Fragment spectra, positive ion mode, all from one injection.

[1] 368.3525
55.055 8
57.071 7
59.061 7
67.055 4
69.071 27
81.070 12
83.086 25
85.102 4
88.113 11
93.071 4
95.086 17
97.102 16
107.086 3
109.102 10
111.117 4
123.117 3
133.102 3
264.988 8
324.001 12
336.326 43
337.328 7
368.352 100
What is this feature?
Likely formula C23H45NO2 ([M+H]+, ion C23H46NO2+). Observed at 3.2 min.

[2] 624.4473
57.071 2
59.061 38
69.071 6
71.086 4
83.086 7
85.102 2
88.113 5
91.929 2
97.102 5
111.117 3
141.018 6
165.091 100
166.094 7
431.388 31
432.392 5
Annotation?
Main product ions: 431.388 C29H51O2+, 165.091 C10H13O2+, 83.086 C6H11+. Likely formula C35H58O8 ([M+NH4]+, ion C35H62NO8+). Observed at 4.1 min.
Structure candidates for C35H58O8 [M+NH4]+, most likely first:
Cc1c(C)c2c(c(C)c1OC1OC(C(=O)O)C(O)C(O)C1O)CCC(C)(CCCC(C)CCCC(C)CCCC(C)C)O2 (in silico) 0.21
other 0.79

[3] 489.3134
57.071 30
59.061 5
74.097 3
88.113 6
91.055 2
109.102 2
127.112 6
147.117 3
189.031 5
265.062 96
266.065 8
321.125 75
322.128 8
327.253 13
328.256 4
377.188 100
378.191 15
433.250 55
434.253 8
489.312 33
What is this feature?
Main product ions: 377.188 C21H30O4P+, 321.125 C17H22O4P+, 265.062 C13H14O4P+. Likely formula C29H45O4P ([M+H]+, ion C29H46O4P+). Class: Organic phosphoric acids and derivatives. Observed at 4.0 min.
Structure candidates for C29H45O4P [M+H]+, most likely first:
bis(2,4-ditert-butylphenyl) methyl phosphate, COP(=O)(Oc1ccc(C(C)(C)C)cc1C(C)(C)C)Oc1ccc(C(C)(C)C)cc1C(C)(C)C 0.30
Cc1cc(C(C)(C)C)c(OP(=O)(O)Oc2ccc(C(C)(C)C)cc2C(C)(C)C)c(C(C)(C)C)c1 (in silico) 0.08
other 0.62

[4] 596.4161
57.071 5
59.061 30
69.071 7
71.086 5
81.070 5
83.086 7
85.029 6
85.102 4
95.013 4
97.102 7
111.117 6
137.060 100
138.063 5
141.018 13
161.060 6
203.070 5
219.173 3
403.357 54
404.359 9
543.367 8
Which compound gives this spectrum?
Fragments: 543.367 C33H51O6+, 403.357 C27H47O2+, 141.018 C6H5O4+, 137.060 C8H9O2+, 97.102 C7H13+, 69.071 C5H9+. Likely formula C33H54O8 ([M+NH4]+, ion C33H58NO8+). Observed at 3.4 min.

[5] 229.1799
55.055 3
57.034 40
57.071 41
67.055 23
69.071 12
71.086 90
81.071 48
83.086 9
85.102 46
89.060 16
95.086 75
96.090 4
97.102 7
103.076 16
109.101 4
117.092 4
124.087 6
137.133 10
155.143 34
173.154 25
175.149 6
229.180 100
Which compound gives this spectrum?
The ion is C13H25O3+. Observed at 3.4 min.

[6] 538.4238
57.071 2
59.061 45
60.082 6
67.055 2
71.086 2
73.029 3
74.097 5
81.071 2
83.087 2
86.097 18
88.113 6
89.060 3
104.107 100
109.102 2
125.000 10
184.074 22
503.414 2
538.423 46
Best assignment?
Peaks explained: 184.074 C5H15NO4P+, 125.000 C2H6O4P+, 104.107 C5H14NO+, 86.097 C5H12N+. The ion is C28H61NO6P+. Observed at 3.7 min.

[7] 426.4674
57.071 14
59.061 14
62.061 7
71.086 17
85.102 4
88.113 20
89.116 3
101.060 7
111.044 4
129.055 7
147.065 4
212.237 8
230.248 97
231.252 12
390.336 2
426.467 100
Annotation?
Fragments: 230.248 C14H32NO+, 88.113 C5H14N+, 71.086 C5H11+. The ion is C28H60NO+. Observed at 3.6 min.

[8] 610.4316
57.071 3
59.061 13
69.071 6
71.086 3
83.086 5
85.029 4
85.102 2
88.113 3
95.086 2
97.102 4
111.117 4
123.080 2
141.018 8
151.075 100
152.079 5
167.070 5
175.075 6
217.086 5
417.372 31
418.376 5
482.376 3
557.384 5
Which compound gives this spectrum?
Likely formula C34H56O8 ([M+NH4]+, ion C34H60NO8+). Observed at 3.7 min.
Structure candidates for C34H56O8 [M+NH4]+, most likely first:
Cc1c(OC2OC(C(=O)O)C(O)C(O)C2O)cc2c(c1C)OC(C)(CCCC(C)CCCC(C)CCCC(C)C)CC2 (in silico) 0.18
Cc1cc(OC2OC(C(=O)O)C(O)C(O)C2O)c(C)c2c1OC(C)(CCCC(C)CCCC(C)CCCC(C)C)CC2 (in silico) 0.03
other 0.79

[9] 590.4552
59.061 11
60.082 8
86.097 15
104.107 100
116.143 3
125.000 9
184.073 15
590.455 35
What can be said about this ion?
The ion is C32H65NO6P+. Observed at 3.9 min.

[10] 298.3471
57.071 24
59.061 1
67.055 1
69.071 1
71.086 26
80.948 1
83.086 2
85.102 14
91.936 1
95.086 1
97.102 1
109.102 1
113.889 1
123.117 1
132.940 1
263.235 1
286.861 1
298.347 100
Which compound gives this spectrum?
Peaks explained: 71.086 C5H11+, 57.071 C4H9+. The ion is C20H44N+. Class: Organonitrogen compounds. Observed at 3.4 min.

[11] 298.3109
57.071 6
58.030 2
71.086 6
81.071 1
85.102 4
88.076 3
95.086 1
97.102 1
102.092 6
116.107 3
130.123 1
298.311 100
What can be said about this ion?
Fragments: 102.092 C5H12NO+, 85.102 C6H13+, 71.086 C5H11+, 57.071 C4H9+. The ion is C19H40NO+. Observed at 3.5 min.

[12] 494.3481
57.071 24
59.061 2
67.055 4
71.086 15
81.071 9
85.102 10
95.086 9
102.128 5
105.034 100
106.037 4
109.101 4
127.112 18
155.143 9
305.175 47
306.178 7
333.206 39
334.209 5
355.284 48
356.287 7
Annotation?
Likely formula C28H44O6 ([M+NH4]+, ion C28H48NO6+). Class: Glycerolipids. Observed at 3.9 min.
Structure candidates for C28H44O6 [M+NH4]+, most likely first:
(2-decanoyloxy-3-octanoyloxypropyl) benzoate, CCCCCCCCCC(=O)OC(COC(=O)CCCCCCC)COC(=O)c1ccccc1 0.18
CCCCCCCCCC(=O)OCC(COC(=O)c1ccccc1)OC(=O)CCCCCCC (in silico) 0.06
CCCCCCCCCC(=O)OCC(COC(=O)CCCCCCC)OC(=O)c1ccccc1 (in silico) 0.03
other 0.73

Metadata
Organism: Homo sapiens
Extract: chloroform/methanol (2:1)
Material: plasma
Title: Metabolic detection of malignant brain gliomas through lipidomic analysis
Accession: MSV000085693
